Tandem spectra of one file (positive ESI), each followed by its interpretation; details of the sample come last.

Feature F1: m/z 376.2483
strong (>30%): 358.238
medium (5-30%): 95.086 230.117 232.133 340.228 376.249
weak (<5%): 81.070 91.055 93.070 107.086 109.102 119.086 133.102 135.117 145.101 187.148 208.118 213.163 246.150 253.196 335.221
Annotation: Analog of 14 alpha-hydroxytestosterone (CC12CCC(=O)C=C1CCC1C2CCC2(C)C(O)CCC12O); mass difference +71.0371, +C3H5NO. Formula C22H33NO4, [M+H]+. Treat the relationship as a lead only. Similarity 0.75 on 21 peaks. Elutes at 458 s.
Peak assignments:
  m/z 81.070 C6H9+
  m/z 93.070 C7H9+
  m/z 95.086 C7H11+
  m/z 107.086 C8H11+
  m/z 109.102 C8H13+
  m/z 119.086 C9H11+
  m/z 133.102 C10H13+
  m/z 145.101 C11H13+
  m/z 187.148 C14H19+ loss of C8H15NO4
  m/z 232.133 C14H18NO2+ loss of C8H16O2
  m/z 246.150 C15H20NO2+ loss of C7H14O2
  m/z 340.228 C22H30NO2+ loss of 2 H2O
  m/z 358.238 C22H32NO3+ loss of H2O
  m/z 376.249 precursor

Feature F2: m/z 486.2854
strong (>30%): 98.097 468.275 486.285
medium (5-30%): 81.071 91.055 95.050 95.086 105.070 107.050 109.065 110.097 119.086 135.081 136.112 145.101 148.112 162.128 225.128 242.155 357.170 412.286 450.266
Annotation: Composition C28H40NO6+; not identified further. Confidence 1.00. Elutes at 464 s.
Peak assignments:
  m/z 81.071 C6H9+
  m/z 91.055 C7H7+
  m/z 95.050 C6H7O+
  m/z 95.086 C7H11+
  m/z 98.097 C6H12N+
  m/z 105.070 C8H9+
  m/z 107.050 C7H7O+
  m/z 109.065 C7H9O+
  m/z 110.097 C7H12N+
  m/z 119.086 C9H11+
  m/z 135.081 C9H11O+
  m/z 136.112 C9H14N+
  m/z 145.101 C11H13+
  m/z 148.112 C10H14N+
  m/z 162.128 C11H16N+
  m/z 225.128 C16H17O+
  m/z 242.155 C16H20NO+
  m/z 357.170 C21H25O5+ loss of C7H15NO
  m/z 412.286 C26H38NO3+ loss of C2H2O3
  m/z 450.266 C28H36NO4+ loss of 2 H2O
  m/z 468.275 C28H38NO5+ loss of H2O
  m/z 486.285 precursor

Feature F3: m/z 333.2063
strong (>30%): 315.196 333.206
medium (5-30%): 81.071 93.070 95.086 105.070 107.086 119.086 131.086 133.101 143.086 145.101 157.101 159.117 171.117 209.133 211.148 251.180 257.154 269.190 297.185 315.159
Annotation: Composition C20H29O4+; not identified further. Confidence 1.00. Elutes at 457 s.
Peak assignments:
  m/z 81.071 C6H9+
  m/z 93.070 C7H9+
  m/z 95.086 C7H11+
  m/z 105.070 C8H9+
  m/z 107.086 C8H11+
  m/z 119.086 C9H11+
  m/z 131.086 C10H11+
  m/z 133.101 C10H13+
  m/z 143.086 C11H11+ loss of C9H18O4
  m/z 145.101 C11H13+ loss of C9H16O4
  m/z 157.101 C12H13+ loss of C8H16O4
  m/z 159.117 C12H15+ loss of C8H14O4
  m/z 171.117 C13H15+ loss of C7H14O4
  m/z 211.148 C16H19+ loss of C4H10O4
  m/z 251.180 C19H23+ loss of CH6O4
  m/z 257.154 C17H21O2+ loss of C3H8O2
  m/z 269.190 C19H25O+ loss of CH2O2 + H2O
  m/z 315.196 C20H27O3+ loss of H2O
  m/z 333.206 precursor
Structure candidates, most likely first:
  0.16 Andrographolide, C=C1CCC2C(C)(CO)C(O)CCC2(C)C1CC=C1C(=O)OCC1O as [M+H-H2O]+
  0.03 C=C1CCC2C(C)(CO)C(O)CCC2(C)C1C=CC1=CCOC1=O as [M+H]+
  0.81 not listed

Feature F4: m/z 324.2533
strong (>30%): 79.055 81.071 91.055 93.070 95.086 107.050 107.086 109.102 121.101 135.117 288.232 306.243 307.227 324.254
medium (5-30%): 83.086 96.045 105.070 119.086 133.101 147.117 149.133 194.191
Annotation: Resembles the [M+H]+ spectrum of rosiptor (C=C1CCC2C(CN)C(C3(C)CCC(O)CC3CO)CCC12C, m/z 322.2741); the precursor differs by +O -CH2. So [M+H]+ of C19H33NO3. Treat the relationship as a lead only. Elutes at 464 s.
Peak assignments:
  m/z 79.055 C6H7+
  m/z 81.071 C6H9+
  m/z 83.086 C6H11+
  m/z 91.055 C7H7+
  m/z 93.070 C7H9+
  m/z 95.086 C7H11+
  m/z 105.070 C8H9+
  m/z 107.050 C7H7O+
  m/z 107.086 C8H11+
  m/z 109.102 C8H13+
  m/z 119.086 C9H11+
  m/z 121.101 C9H13+
  m/z 133.101 C10H13+ loss of C9H21NO3
  m/z 135.117 C10H15+ loss of C9H19NO3
  m/z 147.117 C11H15+ loss of C8H19NO3
  m/z 149.133 C11H17+ loss of C8H17NO3
  m/z 288.232 C19H30NO+ loss of 2 H2O
  m/z 306.243 C19H32NO2+ loss of H2O
  m/z 324.254 precursor

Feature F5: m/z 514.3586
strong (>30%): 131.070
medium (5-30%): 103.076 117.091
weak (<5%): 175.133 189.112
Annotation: C24H52NO10+; most likely C24H48O10 as [M+NH4]+. No structure assigned. Likely class: Organooxygen compounds. Confidence 0.98. Elutes at 467 s.
Peak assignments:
  m/z 103.076 C5H11O2+
  m/z 117.091 C6H13O2+
  m/z 131.070 C6H11O3+
  m/z 175.133 C9H19O3+
Structure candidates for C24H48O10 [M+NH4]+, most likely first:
  0.13 CC(O)COC(C)COC(C)COC(C)COC(C)COC(C)COC(C)COC(C)C(=O)O (in silico)
  0.10 CC(O)COC(C)COC(C)COC(C)COC(C)COC(C)COC(C)COCCC(=O)O
  0.04 CC(O)COC(C)COC(C)COC(C)C(=O)OC(C)COC(C)COC(C)COC(C)CO
  0.73 not listed

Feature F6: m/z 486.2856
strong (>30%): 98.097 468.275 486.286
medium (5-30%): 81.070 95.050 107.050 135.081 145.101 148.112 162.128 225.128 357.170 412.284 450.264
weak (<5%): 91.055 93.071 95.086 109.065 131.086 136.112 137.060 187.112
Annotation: Composition C28H40NO6+; not identified further. Confidence 1.00. Elutes at 457 s.
Peak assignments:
  m/z 81.070 C6H9+
  m/z 91.055 C7H7+
  m/z 93.071 C7H9+
  m/z 95.050 C6H7O+
  m/z 98.097 C6H12N+
  m/z 107.050 C7H7O+
  m/z 131.086 C10H11+
  m/z 135.081 C9H11O+
  m/z 145.101 C11H13+
  m/z 148.112 C10H14N+
  m/z 162.128 C11H16N+
  m/z 225.128 C16H17O+
  m/z 357.170 C21H25O5+ loss of C7H15NO
  m/z 450.264 C28H36NO4+ loss of 2 H2O
  m/z 468.275 C28H38NO5+ loss of H2O
  m/z 486.286 precursor

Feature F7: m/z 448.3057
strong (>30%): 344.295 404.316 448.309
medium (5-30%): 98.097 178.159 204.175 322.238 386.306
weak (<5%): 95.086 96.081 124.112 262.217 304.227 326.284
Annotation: Composition C26H42NO5+; not identified further. Confidence 0.99. Elutes at 468 s.
Peak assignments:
  m/z 98.097 C6H12N+
  m/z 178.159 C12H20N+
  m/z 204.175 C14H22N+
  m/z 262.217 C17H28NO+ loss of C9H14O4
  m/z 322.238 C19H32NO3+ loss of C7H10O2
  m/z 344.295 C23H38NO+ loss of C3H4O4
  m/z 386.306 C25H40NO2+ loss of CH2O3
  m/z 404.316 C25H42NO3+ loss of CO2
  m/z 448.309 precursor

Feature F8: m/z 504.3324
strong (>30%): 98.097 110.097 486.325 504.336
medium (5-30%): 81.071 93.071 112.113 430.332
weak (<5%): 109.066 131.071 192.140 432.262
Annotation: Composition C29H46NO6+; not identified further. Confidence 1.00. Elutes at 459 s.
Peak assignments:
  m/z 81.071 C6H9+
  m/z 93.071 C7H9+
  m/z 98.097 C6H12N+
  m/z 110.097 C7H12N+
  m/z 112.113 C7H14N+
  m/z 430.332 C27H44NO3+ loss of C2H2O3
  m/z 486.325 C29H44NO5+ loss of H2O
  m/z 504.336 precursor

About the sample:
Source given for the study: environmental samples
Mass spectrometer: Q Exactive
Preparation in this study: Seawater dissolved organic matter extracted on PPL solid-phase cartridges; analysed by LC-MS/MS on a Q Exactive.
Extract: PPL solid phase extraction
Material: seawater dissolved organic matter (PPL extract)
Setting: coastal survey (SMART)
Dataset: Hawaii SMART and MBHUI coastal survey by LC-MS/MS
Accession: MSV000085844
